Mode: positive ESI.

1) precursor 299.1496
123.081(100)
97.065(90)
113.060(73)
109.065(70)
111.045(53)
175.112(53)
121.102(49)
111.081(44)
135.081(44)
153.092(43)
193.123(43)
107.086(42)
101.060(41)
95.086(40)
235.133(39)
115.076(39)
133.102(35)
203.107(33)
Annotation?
Ion C15H23O6+, likely [M+H]+ of C15H22O6; structure open. Eluted at 718 s.
Peaks: 203.107 C13H15O2+ (loss of C2H8O4); 193.123 C12H17O2+; 175.112 C12H15O+; 153.092 C9H13O2+; 135.081 C9H11O+; 133.102 C10H13+; 121.102 C9H13+; 115.076 C6H11O2+; 113.060 C6H9O2+; 111.081 C7H11O+; 111.045 C6H7O2+; 109.065 C7H9O+; 107.086 C8H11+; 101.060 C5H9O2+; 97.065 C6H9O+; 95.086 C7H11+

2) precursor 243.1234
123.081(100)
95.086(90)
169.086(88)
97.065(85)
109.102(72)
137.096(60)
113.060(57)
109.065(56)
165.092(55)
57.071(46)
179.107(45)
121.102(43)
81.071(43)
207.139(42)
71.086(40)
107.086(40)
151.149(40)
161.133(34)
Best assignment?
Composition C12H19O5+; not identified further. Eluted at 719 s.
Peaks: 179.107 C11H15O2+ (loss of CH2O2 + H2O); 169.086 C9H13O3+ (loss of C3H6O2); 165.092 C10H13O2+ (loss of C2H6O3); 137.096 C9H13O+; 121.102 C9H13+; 113.060 C6H9O2+; 109.102 C8H13+; 109.065 C7H9O+; 107.086 C8H11+; 97.065 C6H9O+; 95.086 C7H11+; 81.071 C6H9+; 71.086 C5H11+; 57.071 C4H9+

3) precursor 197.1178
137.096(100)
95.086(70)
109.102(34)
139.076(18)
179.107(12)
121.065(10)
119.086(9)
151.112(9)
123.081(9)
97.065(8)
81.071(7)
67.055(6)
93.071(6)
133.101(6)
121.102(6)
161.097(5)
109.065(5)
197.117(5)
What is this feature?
Composition C11H17O3+; not identified further. Eluted at 720 s.
Peaks: 197.117 precursor; 179.107 C11H15O2+ (loss of H2O); 161.097 C11H13O+ (loss of 2 H2O); 151.112 C10H15O+ (loss of CH2O2); 139.076 C8H11O2+ (loss of C3H6O); 137.096 C9H13O+ (loss of C2H4O2); 133.101 C10H13+ (loss of CH2O2 + H2O); 121.102 C9H13+ (loss of C2H4O3); 121.065 C8H9O+ (loss of C3H8O2); 119.086 C9H11+ (loss of C2H6O3); 109.102 C8H13+ (loss of C3H4O3); 109.065 C7H9O+ (loss of C4H8O2); 97.065 C6H9O+; 95.086 C7H11+; 93.071 C7H9+; 81.071 C6H9+; 67.055 C5H7+

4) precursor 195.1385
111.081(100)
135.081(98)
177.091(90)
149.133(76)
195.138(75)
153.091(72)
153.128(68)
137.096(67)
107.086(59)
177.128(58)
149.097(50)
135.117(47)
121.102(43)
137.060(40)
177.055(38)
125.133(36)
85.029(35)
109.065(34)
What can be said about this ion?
Composition C12H19O2+; not identified further. Eluted at 720 s.
Peaks: 195.138 precursor; 177.128 C12H17O+ (loss of H2O); 153.128 C10H17O+ (loss of C2H2O); 153.091 C9H13O2+ (loss of C3H6); 149.133 C11H17+ (loss of CH2O2); 149.097 C10H13O+ (loss of C2H6O); 137.096 C9H13O+ (loss of C3H6O); 137.060 C8H9O2+ (loss of C4H10); 135.117 C10H15+ (loss of C2H4O2); 135.081 C9H11O+ (loss of C3H8O); 125.133 C9H17+ (loss of C3H2O2); 121.102 C9H13+ (loss of C3H6O2); 111.081 C7H11O+ (loss of C5H8O); 109.065 C7H9O+ (loss of C5H10O); 107.086 C8H11+ (loss of C4H8O2); 85.029 C4H5O2+

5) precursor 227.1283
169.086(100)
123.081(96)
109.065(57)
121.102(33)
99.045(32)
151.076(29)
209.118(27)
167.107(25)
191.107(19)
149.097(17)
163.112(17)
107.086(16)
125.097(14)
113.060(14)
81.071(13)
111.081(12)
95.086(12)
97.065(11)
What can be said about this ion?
Ion C12H19O4+, likely [M+H]+ of C12H18O4; structure open. Eluted at 721 s.
Peaks: 209.118 C12H17O3+ (loss of H2O); 191.107 C12H15O2+ (loss of 2 H2O); 169.086 C9H13O3+ (loss of C3H6O); 167.107 C10H15O2+ (loss of C2H4O2); 163.112 C11H15O+ (loss of CH2O2 + H2O); 151.076 C9H11O2+ (loss of C3H8O2); 149.097 C10H13O+ (loss of C2H6O3); 125.097 C8H13O+; 121.102 C9H13+; 113.060 C6H9O2+; 111.081 C7H11O+; 109.065 C7H9O+; 107.086 C8H11+; 99.045 C5H7O2+; 97.065 C6H9O+; 95.086 C7H11+; 81.071 C6H9+

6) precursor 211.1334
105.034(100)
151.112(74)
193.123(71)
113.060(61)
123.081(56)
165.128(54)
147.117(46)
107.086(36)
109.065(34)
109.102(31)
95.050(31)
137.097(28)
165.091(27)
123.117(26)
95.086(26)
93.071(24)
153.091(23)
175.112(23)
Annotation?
Ion C12H19O3+, likely [M+H]+ of C12H18O3; structure open. Eluted at 721 s.
Peaks: 193.123 C12H17O2+ (loss of H2O); 175.112 C12H15O+ (loss of 2 H2O); 165.128 C11H17O+ (loss of CH2O2); 165.091 C10H13O2+ (loss of C2H6O); 153.091 C9H13O2+ (loss of C3H6O); 151.112 C10H15O+ (loss of C2H4O2); 147.117 C11H15+ (loss of CH2O2 + H2O); 137.097 C9H13O+ (loss of C3H6O2); 123.117 C9H15+ (loss of C3H4O3); 113.060 C6H9O2+ (loss of C6H10O); 109.102 C8H13+; 109.065 C7H9O+; 107.086 C8H11+; 105.034 C7H5O+; 95.086 C7H11+; 95.050 C6H7O+; 93.071 C7H9+

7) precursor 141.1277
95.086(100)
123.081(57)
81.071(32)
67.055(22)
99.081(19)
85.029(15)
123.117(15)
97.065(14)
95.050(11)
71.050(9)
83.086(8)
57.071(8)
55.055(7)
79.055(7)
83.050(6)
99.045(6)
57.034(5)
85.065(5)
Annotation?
Ion C9H17O+, likely [M+H]+ of C9H16O; structure open. Eluted at 722 s.
Peaks: 123.117 C9H15+ (loss of H2O); 99.081 C6H11O+ (loss of C3H6); 97.065 C6H9O+ (loss of C3H8); 95.086 C7H11+ (loss of C2H6O); 85.065 C5H9O+ (loss of C4H8); 83.086 C6H11+ (loss of C3H6O); 83.050 C5H7O+ (loss of C4H10); 81.071 C6H9+ (loss of C3H8O); 79.055 C6H7+ (loss of C3H10O); 71.050 C4H7O+ (loss of C5H10); 67.055 C5H7+ (loss of C4H10O); 57.071 C4H9+ (loss of C5H8O); 57.034 C3H5O+ (loss of C6H12); 55.055 C4H7+ (loss of C5H10O)

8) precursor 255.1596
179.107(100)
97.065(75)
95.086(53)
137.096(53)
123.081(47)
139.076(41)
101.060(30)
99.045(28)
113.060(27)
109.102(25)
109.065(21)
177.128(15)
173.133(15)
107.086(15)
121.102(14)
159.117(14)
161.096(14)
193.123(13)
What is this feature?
Composition C14H23O4+; not identified further. Eluted at 722 s.
Peaks: 193.123 C12H17O2+ (loss of C2H6O2); 179.107 C11H15O2+ (loss of C3H8O2); 177.128 C12H17O+ (loss of C2H6O3); 173.133 C13H17+ (loss of CH6O4); 161.096 C11H13O+ (loss of C3H10O3); 159.117 C12H15+ (loss of C2H8O4); 139.076 C8H11O2+; 137.096 C9H13O+; 121.102 C9H13+; 113.060 C6H9O2+; 109.102 C8H13+; 109.065 C7H9O+; 107.086 C8H11+; 101.060 C5H9O2+; 99.045 C5H7O2+; 97.065 C6H9O+; 95.086 C7H11+

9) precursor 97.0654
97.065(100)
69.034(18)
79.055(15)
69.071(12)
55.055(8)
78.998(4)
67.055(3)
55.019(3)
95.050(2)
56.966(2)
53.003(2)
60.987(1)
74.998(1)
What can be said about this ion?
Composition C6H9O+; not identified further. May be an in-source fragment. Eluted at 722 s.
Peaks: 97.065 precursor; 79.055 C6H7+ (loss of H2O); 69.071 C5H9+ (loss of CO); 69.034 C4H5O+ (loss of C2H4); 67.055 C5H7+ (loss of CH2O); 55.055 C4H7+ (loss of C2H2O); 55.019 C3H3O+ (loss of C3H6); 53.003 C3HO+ (loss of C3H8)

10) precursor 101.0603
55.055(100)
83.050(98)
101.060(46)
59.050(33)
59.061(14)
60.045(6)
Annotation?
Composition C5H9O2+; not identified further. Likely class: Lactones. Eluted at 723 s.
Peaks: 101.060 precursor; 83.050 C5H7O+ (loss of H2O); 59.050 C3H7O+ (loss of C2H2O); 55.055 C4H7+ (loss of CH2O2)

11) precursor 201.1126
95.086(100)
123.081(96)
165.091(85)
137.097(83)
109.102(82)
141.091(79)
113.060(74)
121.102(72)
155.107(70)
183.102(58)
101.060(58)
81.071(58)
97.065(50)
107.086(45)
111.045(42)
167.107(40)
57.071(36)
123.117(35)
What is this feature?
Composition C10H17O4+; not identified further. Eluted at 724 s.
Peaks: 183.102 C10H15O3+ (loss of H2O); 165.091 C10H13O2+ (loss of 2 H2O); 155.107 C9H15O2+ (loss of CH2O2); 141.091 C8H13O2+ (loss of C2H4O2); 137.097 C9H13O+ (loss of CH2O2 + H2O); 123.117 C9H15+ (loss of CH2O4); 121.102 C9H13+ (loss of CH4O4); 113.060 C6H9O2+ (loss of C4H8O2); 111.045 C6H7O2+ (loss of C4H10O2); 109.102 C8H13+ (loss of C2H4O4); 107.086 C8H11+ (loss of C2H6O4); 101.060 C5H9O2+; 97.065 C6H9O+; 95.086 C7H11+; 81.071 C6H9+; 57.071 C4H9+

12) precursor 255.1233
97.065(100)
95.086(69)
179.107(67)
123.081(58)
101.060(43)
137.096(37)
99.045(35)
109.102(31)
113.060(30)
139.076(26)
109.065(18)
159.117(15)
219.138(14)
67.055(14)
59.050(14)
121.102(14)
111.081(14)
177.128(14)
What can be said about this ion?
Composition C13H19O5+; not identified further. Eluted at 724 s.
Peaks: 179.107 C11H15O2+ (loss of C2H4O3); 177.128 C12H17O+ (loss of CH2O4); 159.117 C12H15+ (loss of CH4O5); 139.076 C8H11O2+; 137.096 C9H13O+; 121.102 C9H13+; 113.060 C6H9O2+; 111.081 C7H11O+; 109.102 C8H13+; 109.065 C7H9O+; 101.060 C5H9O2+; 99.045 C5H7O2+; 97.065 C6H9O+; 95.086 C7H11+; 67.055 C5H7+; 59.050 C3H7O+

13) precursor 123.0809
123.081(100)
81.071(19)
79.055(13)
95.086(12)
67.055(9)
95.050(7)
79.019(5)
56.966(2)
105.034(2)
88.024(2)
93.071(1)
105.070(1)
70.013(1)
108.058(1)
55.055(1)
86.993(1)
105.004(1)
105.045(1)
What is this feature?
Composition C8H11O+; not identified further. Eluted at 724 s.
Peaks: 105.070 C8H9+ (loss of H2O); 95.086 C7H11+ (loss of CO); 95.050 C6H7O+ (loss of C2H4); 93.071 C7H9+ (loss of CH2O); 81.071 C6H9+ (loss of C2H2O); 79.055 C6H7+ (loss of C2H4O); 79.019 C5H3O+ (loss of C3H8); 67.055 C5H7+ (loss of C3H4O); 55.055 C4H7+ (loss of C4H4O)

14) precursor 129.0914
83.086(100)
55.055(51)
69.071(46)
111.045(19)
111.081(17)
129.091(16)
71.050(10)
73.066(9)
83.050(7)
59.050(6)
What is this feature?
Ion C7H13O2+, likely [M+H]+ of C7H12O2; structure open. Eluted at 725 s.
Peaks: 129.091 precursor; 111.081 C7H11O+ (loss of H2O); 83.086 C6H11+ (loss of CH2O2); 83.050 C5H7O+ (loss of C2H6O); 73.066 C4H9O+ (loss of C3H4O); 71.050 C4H7O+ (loss of C3H6O); 69.071 C5H9+ (loss of C2H4O2); 59.050 C3H7O+ (loss of C4H6O); 55.055 C4H7+ (loss of C3H6O2)

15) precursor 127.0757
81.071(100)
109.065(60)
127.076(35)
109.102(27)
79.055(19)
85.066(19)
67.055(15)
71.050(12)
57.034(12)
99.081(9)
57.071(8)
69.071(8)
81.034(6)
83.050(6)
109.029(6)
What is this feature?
Composition C7H11O2+; not identified further. Eluted at 725 s.
Peaks: 127.076 precursor; 109.065 C7H9O+ (loss of H2O); 99.081 C6H11O+ (loss of CO); 85.066 C5H9O+ (loss of C2H2O); 83.050 C5H7O+ (loss of C2H4O); 81.071 C6H9+ (loss of CH2O2); 81.034 C5H5O+ (loss of C2H6O); 79.055 C6H7+ (loss of CH4O2); 71.050 C4H7O+ (loss of C3H4O); 69.071 C5H9+ (loss of C2H2O2); 67.055 C5H7+ (loss of C2H4O2); 57.071 C4H9+ (loss of C3H2O2); 57.034 C3H5O+ (loss of C4H6O)

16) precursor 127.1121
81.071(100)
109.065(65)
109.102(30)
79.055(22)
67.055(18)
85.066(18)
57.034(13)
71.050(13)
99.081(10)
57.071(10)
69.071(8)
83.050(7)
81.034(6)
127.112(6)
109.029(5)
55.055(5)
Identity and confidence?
Ion C8H15O+, likely [M+H]+ of C8H14O; structure open. Eluted at 725 s.
Peaks: 127.112 precursor; 109.102 C8H13+ (loss of H2O); 99.081 C6H11O+ (loss of C2H4); 85.066 C5H9O+ (loss of C3H6); 83.050 C5H7O+ (loss of C3H8); 81.071 C6H9+ (loss of C2H6O); 79.055 C6H7+ (loss of C2H8O); 71.050 C4H7O+ (loss of C4H8); 69.071 C5H9+ (loss of C3H6O); 67.055 C5H7+ (loss of C3H8O); 57.071 C4H9+ (loss of C4H6O); 57.034 C3H5O+ (loss of C5H10); 55.055 C4H7+ (loss of C4H8O)

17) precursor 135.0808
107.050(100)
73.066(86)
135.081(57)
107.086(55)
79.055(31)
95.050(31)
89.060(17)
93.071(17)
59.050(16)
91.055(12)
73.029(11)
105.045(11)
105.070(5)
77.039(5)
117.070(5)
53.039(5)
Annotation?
Composition C9H11O+; not identified further. Eluted at 726 s.
Peaks: 135.081 precursor; 117.070 C9H9+ (loss of H2O); 107.086 C8H11+ (loss of CO); 107.050 C7H7O+ (loss of C2H4); 105.070 C8H9+ (loss of CH2O); 95.050 C6H7O+ (loss of C3H4); 93.071 C7H9+ (loss of C2H2O); 91.055 C7H7+ (loss of C2H4O); 79.055 C6H7+ (loss of C3H4O); 77.039 C6H5+ (loss of C3H6O); 59.050 C3H7O+ (loss of C6H4); 53.039 C4H5+ (loss of C5H6O)

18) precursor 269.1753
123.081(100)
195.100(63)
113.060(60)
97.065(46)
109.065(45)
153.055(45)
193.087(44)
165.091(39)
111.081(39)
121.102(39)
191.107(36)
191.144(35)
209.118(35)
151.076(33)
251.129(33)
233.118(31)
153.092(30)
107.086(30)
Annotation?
Composition C15H25O4+; not identified further. Eluted at 726 s.
Peaks: 209.118 C12H17O3+ (loss of C3H8O); 191.144 C13H19O+ (loss of C2H6O3); 191.107 C12H15O2+ (loss of C3H10O2); 165.091 C10H13O2+; 153.092 C9H13O2+; 153.055 C8H9O3+; 151.076 C9H11O2+; 121.102 C9H13+; 113.060 C6H9O2+; 111.081 C7H11O+; 109.065 C7H9O+; 107.086 C8H11+; 97.065 C6H9O+

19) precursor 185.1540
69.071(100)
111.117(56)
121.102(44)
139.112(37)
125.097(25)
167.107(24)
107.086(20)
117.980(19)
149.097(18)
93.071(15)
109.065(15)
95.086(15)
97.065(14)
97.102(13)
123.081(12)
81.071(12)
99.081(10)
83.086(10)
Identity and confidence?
Composition C11H21O2+; not identified further. Eluted at 726 s.
Peaks: 139.112 C9H15O+ (loss of C2H6O); 125.097 C8H13O+ (loss of C3H8O); 121.102 C9H13+ (loss of C2H8O2); 111.117 C8H15+ (loss of C3H6O2); 107.086 C8H11+ (loss of C3H10O2); 99.081 C6H11O+ (loss of C5H10O); 97.102 C7H13+ (loss of C4H8O2); 97.065 C6H9O+ (loss of C5H12O); 95.086 C7H11+ (loss of C4H10O2); 93.071 C7H9+ (loss of C4H12O2); 83.086 C6H11+; 81.071 C6H9+; 69.071 C5H9+

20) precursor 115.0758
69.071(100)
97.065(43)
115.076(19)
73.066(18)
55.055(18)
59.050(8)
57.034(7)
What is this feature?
Composition C6H11O2+; not identified further. Likely class: Lactones. Eluted at 727 s.
Peaks: 115.076 precursor; 97.065 C6H9O+ (loss of H2O); 73.066 C4H9O+ (loss of C2H2O); 69.071 C5H9+ (loss of CH2O2); 59.050 C3H7O+ (loss of C3H4O); 57.034 C3H5O+ (loss of C3H6O); 55.055 C4H7+ (loss of C2H4O2)

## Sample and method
Source given for the study: C57BL/6
Acquired on: Q-Exactive
Study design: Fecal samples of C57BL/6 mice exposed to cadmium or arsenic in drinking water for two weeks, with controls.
Method: nanoLC Q-Exactive positive DDA
Title: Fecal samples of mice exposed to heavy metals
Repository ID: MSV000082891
